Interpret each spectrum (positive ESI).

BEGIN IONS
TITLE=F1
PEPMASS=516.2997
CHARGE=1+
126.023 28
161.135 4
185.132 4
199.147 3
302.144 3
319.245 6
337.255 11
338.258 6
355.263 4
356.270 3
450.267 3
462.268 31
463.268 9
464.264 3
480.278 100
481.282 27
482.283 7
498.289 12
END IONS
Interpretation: taurohyocholic acid, CC(CCC(=O)NCCS(=O)(=O)O)C1CCC2C3C(O)C(O)C4CC(O)CCC4(C)C3CCC12C or a close isomer (C26H45NO7S, [M+H]+). Class: Steroids and steroid derivatives. RT = 306 s.
Candidates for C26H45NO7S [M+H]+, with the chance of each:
  0.41 taurohyocholic acid, CC(CCC(=O)NCCS(=O)(=O)O)C1CCC2C3C(O)C(O)C4CC(O)CCC4(C)C3CCC12C
  0.07 CC(CCC(=O)NCCS(=O)(=O)O)C1CCC2C3CC(O)C4CC(O)CCC4(C)C3CC(O)C12C
  0.05 CC(CCC(=O)NCCS(=O)(=O)O)C1CCC2C3(O)CCC4CC(O)CCC4(C)C3CC(O)C12C
  0.47 something else
Peak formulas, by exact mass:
  126.023 = C2H8NO3S+
  161.135 = C9H21S+
  319.245 = C21H35S+ (loss of C5H11NO7)
  462.268 = C26H40NO4S+ (loss of 3 H2O)
  480.278 = C26H42NO5S+ (loss of 2 H2O)
  498.289 = C26H44NO6S+ (loss of H2O)

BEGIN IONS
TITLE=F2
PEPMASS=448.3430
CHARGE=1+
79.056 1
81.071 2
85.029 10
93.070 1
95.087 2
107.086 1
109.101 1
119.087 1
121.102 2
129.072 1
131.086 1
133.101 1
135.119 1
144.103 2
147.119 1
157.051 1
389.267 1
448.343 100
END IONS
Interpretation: Level 3: CAR 20:4 | C27H45NO4 | [M+H]+. The chain is known only by its carbons and double bonds. RT = 496 s.
Peak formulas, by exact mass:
  81.071 = C6H9+
  85.029 = C4H5O2+
  93.070 = C7H9+
  95.087 = C7H11+
  107.086 = C8H11+
  109.101 = C8H13+
  121.102 = C9H13+
  131.086 = C10H11+
  133.101 = C10H13+
  448.343 = C27H46NO4+ (precursor)

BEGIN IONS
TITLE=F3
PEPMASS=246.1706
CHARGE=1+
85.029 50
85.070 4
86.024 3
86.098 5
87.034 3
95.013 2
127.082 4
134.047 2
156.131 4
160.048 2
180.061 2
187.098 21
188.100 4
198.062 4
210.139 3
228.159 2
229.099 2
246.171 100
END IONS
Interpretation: Composition C12H24NO4+; not identified further. RT = 187 s.
Peak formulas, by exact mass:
  85.029 = C4H5O2+ (loss of C8H19NO2)
  86.024 = C3H4NO2+ (loss of C9H20O2)
  95.013 = C5H3O2+ (loss of C7H21NO2)
  187.098 = C9H15O4+ (loss of C3H9N)
  228.159 = C12H22NO3+ (loss of H2O)
  246.171 = C12H24NO4+ (precursor)

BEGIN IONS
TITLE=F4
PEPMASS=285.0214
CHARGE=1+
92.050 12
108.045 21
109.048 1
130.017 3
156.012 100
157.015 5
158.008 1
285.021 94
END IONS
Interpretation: Sulfachloropyridazine, Nc1ccc(S(=O)(=O)Nc2ccc(Cl)nn2)cc1 or a close isomer (C10H9ClN4O2S, [M+H]+). RT = 239 s.
Candidates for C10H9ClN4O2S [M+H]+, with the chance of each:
  0.46 Sulfachloropyridazine, Nc1ccc(S(=O)(=O)Nc2ccc(Cl)nn2)cc1
  0.04 Sulfaclozine, Nc1ccc(S(=O)(=O)Nc2cncc(Cl)n2)cc1
  0.50 something else
Peak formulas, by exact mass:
  92.050 = C6H6N+ (loss of C4H4ClN3O2S)
  108.045 = C6H6NO+ (loss of C4H4ClN3OS)
  156.012 = C6H6NO2S+ (loss of C4H4ClN3)
  285.021 = C10H10ClN4O2S+ (precursor)

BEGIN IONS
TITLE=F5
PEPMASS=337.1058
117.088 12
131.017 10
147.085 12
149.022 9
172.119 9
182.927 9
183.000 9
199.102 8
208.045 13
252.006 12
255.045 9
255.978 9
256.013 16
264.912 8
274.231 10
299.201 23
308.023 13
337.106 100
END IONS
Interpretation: Unassigned. RT = 404 s

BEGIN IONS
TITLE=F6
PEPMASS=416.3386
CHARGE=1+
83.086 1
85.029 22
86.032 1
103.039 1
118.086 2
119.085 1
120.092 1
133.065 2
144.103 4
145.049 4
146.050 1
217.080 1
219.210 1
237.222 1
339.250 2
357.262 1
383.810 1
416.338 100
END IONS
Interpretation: Lipid: CAR 16:0;O (C23H45NO5, [M+H]+). The places of the oxygens and of any double bond are not determined. RT = 461 s.
Peak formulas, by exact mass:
  85.029 = C4H5O2+
  103.039 = C4H7O3+
  118.086 = C5H12NO2+
  133.065 = C9H9O+
  144.103 = C7H14NO2+
  145.049 = C6H9O4+
  416.338 = C23H46NO5+ (precursor)

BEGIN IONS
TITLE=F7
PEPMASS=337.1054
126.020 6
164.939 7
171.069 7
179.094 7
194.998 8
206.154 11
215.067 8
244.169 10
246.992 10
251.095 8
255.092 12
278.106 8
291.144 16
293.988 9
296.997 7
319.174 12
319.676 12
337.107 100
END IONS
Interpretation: No annotation. RT = 284 s

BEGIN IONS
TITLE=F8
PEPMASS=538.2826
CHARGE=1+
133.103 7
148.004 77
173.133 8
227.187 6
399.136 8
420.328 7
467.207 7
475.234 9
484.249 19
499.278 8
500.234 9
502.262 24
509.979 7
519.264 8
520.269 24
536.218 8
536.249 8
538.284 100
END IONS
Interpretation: Composition C26H45NNaO7S+; not identified further. RT = 306 s.
Peak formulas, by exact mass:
  173.133 = C13H17+
  467.207 = C22H36NaO7S+ (loss of C4H9N)
  538.284 = C26H45NNaO7S+ (precursor)

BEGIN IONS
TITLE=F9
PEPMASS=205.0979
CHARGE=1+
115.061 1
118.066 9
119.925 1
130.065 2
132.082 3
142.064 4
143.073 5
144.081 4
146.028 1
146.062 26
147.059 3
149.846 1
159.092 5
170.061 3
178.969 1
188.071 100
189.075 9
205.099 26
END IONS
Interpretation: [M+H]+ of Tryptophan (C11H12N2O2); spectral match. NC(Cc1c[nH]c2ccccc12)C(=O)O Ambiguous: O=C(O)CNCc1c[nH]c2ccccc12 fits too. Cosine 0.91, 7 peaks. RT = 148 s.
Peak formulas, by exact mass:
  132.082 = C9H10N+ (loss of C2H3NO2)
  144.081 = C10H10N+ (loss of CH3NO2)
  159.092 = C10H11N2+ (loss of CH2O2)
  170.061 = C11H8NO+ (loss of H2O + NH3)
  188.071 = C11H10NO2+ (loss of NH3)
  205.099 = C11H13N2O2+ (precursor)

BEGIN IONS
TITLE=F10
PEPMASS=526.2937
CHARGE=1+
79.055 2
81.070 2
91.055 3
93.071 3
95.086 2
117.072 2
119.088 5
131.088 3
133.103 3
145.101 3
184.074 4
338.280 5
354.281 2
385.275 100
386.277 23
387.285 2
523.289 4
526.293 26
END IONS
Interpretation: lysophosphatidylethanolamine; LPE 22:6; C27H44NO7P; [M+H]+. RT = 470 s.
Peak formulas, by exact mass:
  385.275 = C25H37O3+ (loss of C2H8NO4P)

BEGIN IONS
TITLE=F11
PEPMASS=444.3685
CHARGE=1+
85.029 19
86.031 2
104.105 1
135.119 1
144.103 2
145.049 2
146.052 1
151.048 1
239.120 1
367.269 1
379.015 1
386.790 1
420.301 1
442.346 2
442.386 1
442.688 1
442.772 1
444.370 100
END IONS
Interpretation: CAR 18:0;O, C25H49NO5, [M+H]+; acylcarnitine by its class-specific fragments. Only the carbons, unsaturation and extra oxygens of the chain are known. RT = 508 s.
Peak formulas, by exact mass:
  85.029 = C4H5O2+
  144.103 = C7H14NO2+
  145.049 = C6H9O4+
  444.370 = C25H50NO5+ (precursor)

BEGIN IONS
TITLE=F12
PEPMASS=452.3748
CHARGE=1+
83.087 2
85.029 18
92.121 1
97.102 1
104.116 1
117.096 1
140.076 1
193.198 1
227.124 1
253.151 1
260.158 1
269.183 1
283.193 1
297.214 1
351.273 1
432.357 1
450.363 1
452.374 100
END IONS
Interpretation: Composition C27H50NO4+; not identified further. RT = 539 s.
Peak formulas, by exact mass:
  85.029 = C4H5O2+
  97.102 = C7H13+
  452.374 = C27H50NO4+ (precursor)

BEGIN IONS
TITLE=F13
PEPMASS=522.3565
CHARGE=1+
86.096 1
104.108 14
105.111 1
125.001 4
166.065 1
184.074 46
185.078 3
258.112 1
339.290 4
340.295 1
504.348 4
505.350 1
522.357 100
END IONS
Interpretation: lysophosphatidylcholine; LPC 18:1; C26H52NO7P; [M+H]+. RT = 504 s.
Peak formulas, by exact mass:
  104.108 = C5H14NO+
  125.001 = C2H6O4P+
  184.074 = C5H15NO4P+
  339.290 = C21H39O3+ (loss of C5H14NO4P)
  504.348 = C26H51NO6P+ (loss of H2O)
  522.357 = C26H53NO7P+ (precursor)

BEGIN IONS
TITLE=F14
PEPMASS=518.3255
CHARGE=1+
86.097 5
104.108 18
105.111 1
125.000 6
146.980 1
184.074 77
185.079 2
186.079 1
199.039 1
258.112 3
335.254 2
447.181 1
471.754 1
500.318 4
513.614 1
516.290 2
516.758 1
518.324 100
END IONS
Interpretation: Lipid: LPC 18:3 (C26H48NO7P, [M+H]+). Double-bond position and branching are not determined. RT = 457 s.
Peak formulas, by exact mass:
  86.097 = C5H12N+
  104.108 = C5H14NO+
  125.000 = C2H6O4P+
  184.074 = C5H15NO4P+
  518.324 = C26H49NO7P+ (precursor)

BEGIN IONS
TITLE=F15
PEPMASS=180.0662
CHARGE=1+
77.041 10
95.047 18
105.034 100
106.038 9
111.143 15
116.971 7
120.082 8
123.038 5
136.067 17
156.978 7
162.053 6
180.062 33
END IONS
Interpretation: Composition C9H10NO3+; not identified further. RT = 180 s.
Peak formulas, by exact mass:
  105.034 = C7H5O+ (loss of C2H5NO2)

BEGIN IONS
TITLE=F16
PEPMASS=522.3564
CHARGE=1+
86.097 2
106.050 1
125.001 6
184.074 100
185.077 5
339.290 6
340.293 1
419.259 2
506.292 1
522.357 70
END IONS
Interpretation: Composition C26H53NO7P+; not identified further. Class: Glycerophospholipids. RT = 499 s.
Peak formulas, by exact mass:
  125.001 = C2H6O4P+
  184.074 = C5H15NO4P+
  339.290 = C21H39O3+ (loss of C5H14NO4P)
  522.357 = C26H53NO7P+ (precursor)

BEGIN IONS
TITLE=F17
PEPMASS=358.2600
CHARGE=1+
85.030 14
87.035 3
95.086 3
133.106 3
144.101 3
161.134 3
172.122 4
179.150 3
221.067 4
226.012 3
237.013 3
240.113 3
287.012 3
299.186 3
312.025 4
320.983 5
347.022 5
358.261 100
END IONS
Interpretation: Fragments are those of a acylcarnitine. Mass fits CAR 12:1;O, C19H35NO5, as [M+H]+. Only the carbons, unsaturation and extra oxygens of the chain are known. RT = 345 s.
Peak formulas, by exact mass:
  95.086 = C7H11+
  161.134 = C12H17+ (loss of C7H19NO5)
  299.186 = C16H27O5+ (loss of C3H9N)
  358.261 = C19H36NO5+ (precursor)

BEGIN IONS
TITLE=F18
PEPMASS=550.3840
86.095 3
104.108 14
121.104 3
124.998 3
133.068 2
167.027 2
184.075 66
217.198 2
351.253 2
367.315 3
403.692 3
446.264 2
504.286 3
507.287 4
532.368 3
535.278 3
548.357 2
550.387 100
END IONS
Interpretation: Unassigned. RT = 552 s

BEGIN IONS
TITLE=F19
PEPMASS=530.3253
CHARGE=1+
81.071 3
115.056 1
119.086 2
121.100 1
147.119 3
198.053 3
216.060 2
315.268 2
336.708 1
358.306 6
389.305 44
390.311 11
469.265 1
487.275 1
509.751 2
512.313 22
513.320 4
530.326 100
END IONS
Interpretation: Lipid: LPE 22:4 (C27H48NO7P, [M+H]+). Double-bond position and branching are not determined. RT = 509 s.
Peak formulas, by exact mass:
  198.053 = C5H13NO5P+
  389.305 = C25H41O3+ (loss of C2H8NO4P)
  512.313 = C27H47NO6P+ (loss of H2O)
  530.326 = C27H49NO7P+ (precursor)

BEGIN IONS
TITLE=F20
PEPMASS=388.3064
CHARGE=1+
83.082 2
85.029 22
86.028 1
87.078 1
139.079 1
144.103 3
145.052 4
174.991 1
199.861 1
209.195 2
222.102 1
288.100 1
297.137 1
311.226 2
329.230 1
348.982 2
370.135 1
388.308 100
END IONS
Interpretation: acylcarnitine; CAR 14:0;O; C21H41NO5; [M+H]+. Only the carbons, unsaturation and extra oxygens of the chain are known. RT = 413 s.
Peak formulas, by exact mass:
  85.029 = C4H5O2+
  144.103 = C7H14NO2+
  388.308 = C21H42NO5+ (precursor)

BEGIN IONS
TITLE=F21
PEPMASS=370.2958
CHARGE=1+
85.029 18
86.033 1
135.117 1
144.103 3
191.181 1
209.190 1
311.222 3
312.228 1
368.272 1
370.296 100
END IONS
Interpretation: Lipid: CAR 14:1 (C21H39NO4, [M+H]+). Double-bond position and branching are not determined. RT = 436 s.
Peak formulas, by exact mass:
  85.029 = C4H5O2+
  135.117 = C10H15+
  311.222 = C18H31O4+ (loss of C3H9N)
  370.296 = C21H40NO4+ (precursor)

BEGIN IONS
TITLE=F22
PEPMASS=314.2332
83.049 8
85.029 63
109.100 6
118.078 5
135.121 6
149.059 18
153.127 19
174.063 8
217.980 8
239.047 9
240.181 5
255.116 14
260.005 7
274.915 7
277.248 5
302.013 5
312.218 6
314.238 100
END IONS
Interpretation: Unassigned. RT = 337 s

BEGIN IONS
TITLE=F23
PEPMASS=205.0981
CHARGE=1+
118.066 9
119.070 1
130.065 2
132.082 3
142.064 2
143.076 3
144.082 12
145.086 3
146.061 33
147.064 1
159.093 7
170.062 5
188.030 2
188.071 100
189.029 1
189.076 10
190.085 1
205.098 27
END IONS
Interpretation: Tryptophan, C11H12N2O2, [M+H]+, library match (level 2). SMILES NC(Cc1c[nH]c2ccccc12)C(=O)O Could also be O=C(O)CNCc1c[nH]c2ccccc12. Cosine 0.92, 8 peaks. RT = 150 s.
Peak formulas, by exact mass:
  118.066 = C8H8N+ (loss of C3H5NO2)
  130.065 = C9H8N+ (loss of C2H5NO2)
  132.082 = C9H10N+ (loss of C2H3NO2)
  146.061 = C9H8NO+ (loss of C2H5NO)
  159.093 = C10H11N2+ (loss of CH2O2)
  188.071 = C11H10NO2+ (loss of NH3)
  205.098 = C11H13N2O2+ (precursor)

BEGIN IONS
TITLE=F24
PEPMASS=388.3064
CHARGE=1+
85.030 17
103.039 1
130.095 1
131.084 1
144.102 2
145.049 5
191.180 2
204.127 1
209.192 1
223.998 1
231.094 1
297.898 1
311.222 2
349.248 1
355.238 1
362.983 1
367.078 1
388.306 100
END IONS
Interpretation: Level 3: CAR 14:0;O | C21H41NO5 | [M+H]+. RT = 414 s.
Peak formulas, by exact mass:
  85.030 = C4H5O2+
  103.039 = C4H7O3+
  144.102 = C7H14NO2+
  145.049 = C6H9O4+
  191.180 = C14H23+ (loss of C7H19NO5)
  311.222 = C18H31O4+ (loss of C3H11NO)
  388.306 = C21H42NO5+ (precursor)

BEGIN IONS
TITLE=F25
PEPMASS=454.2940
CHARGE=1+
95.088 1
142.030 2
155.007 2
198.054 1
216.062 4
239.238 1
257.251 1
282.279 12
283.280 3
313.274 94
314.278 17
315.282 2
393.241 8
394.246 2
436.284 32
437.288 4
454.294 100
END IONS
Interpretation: lysophosphatidylethanolamine; LPE 16:0; C21H44NO7P; [M+H]+. The spectrum gives chain length, not branching or attachment site. RT = 488 s.
Peak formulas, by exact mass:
  282.279 = C18H36NO+ (loss of C3H9O6P)
  313.274 = C19H37O3+ (loss of C2H8NO4P)
  393.241 = C19H38O6P+ (loss of C2H7NO)
  436.284 = C21H43NO6P+ (loss of H2O)
  454.294 = C21H45NO7P+ (precursor)

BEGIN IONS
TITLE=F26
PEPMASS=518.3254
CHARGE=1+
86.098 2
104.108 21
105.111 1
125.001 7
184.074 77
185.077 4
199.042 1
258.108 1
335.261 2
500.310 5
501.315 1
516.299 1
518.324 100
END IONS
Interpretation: Lipid: LPC 18:3 (C26H48NO7P, [M+H]+). RT = 458 s.
Peak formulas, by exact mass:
  104.108 = C5H14NO+
  125.001 = C2H6O4P+
  184.074 = C5H15NO4P+
  518.324 = C26H49NO7P+ (precursor)

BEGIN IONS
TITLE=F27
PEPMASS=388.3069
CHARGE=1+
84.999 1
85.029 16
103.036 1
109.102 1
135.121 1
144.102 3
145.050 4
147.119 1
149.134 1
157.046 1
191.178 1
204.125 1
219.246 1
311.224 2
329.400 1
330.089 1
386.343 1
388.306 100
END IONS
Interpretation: Lipid: CAR 14:0;O (C21H41NO5, [M+H]+). Only the carbons, unsaturation and extra oxygens of the chain are known. RT = 415 s.
Peak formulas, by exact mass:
  85.029 = C4H5O2+
  109.102 = C8H13+
  144.102 = C7H14NO2+
  145.050 = C6H9O4+
  311.224 = C18H31O4+ (loss of C3H11NO)
  388.306 = C21H42NO5+ (precursor)

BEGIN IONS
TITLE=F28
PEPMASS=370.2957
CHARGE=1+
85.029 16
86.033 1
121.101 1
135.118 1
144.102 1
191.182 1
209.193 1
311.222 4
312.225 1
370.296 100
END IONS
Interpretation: Lipid: CAR 14:1 (C21H39NO4, [M+H]+). RT = 441 s.
Peak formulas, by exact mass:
  85.029 = C4H5O2+
  121.101 = C9H13+
  144.102 = C7H14NO2+
  311.222 = C18H31O4+ (loss of C3H9N)
  370.296 = C21H40NO4+ (precursor)

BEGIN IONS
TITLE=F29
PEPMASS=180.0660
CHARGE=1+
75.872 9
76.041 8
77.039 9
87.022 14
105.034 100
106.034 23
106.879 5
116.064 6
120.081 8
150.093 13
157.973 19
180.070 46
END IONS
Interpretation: Composition C9H10NO3+; not identified further. RT = 181 s.
Peak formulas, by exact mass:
  77.039 = C6H5+ (loss of C3H5NO3)
  105.034 = C7H5O+ (loss of C2H5NO2)

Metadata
Species: Mus musculus
Acquired on: Bruker impact HD (Q-TOF)
Time: embryonic day 17.5
Material: placenta
Project: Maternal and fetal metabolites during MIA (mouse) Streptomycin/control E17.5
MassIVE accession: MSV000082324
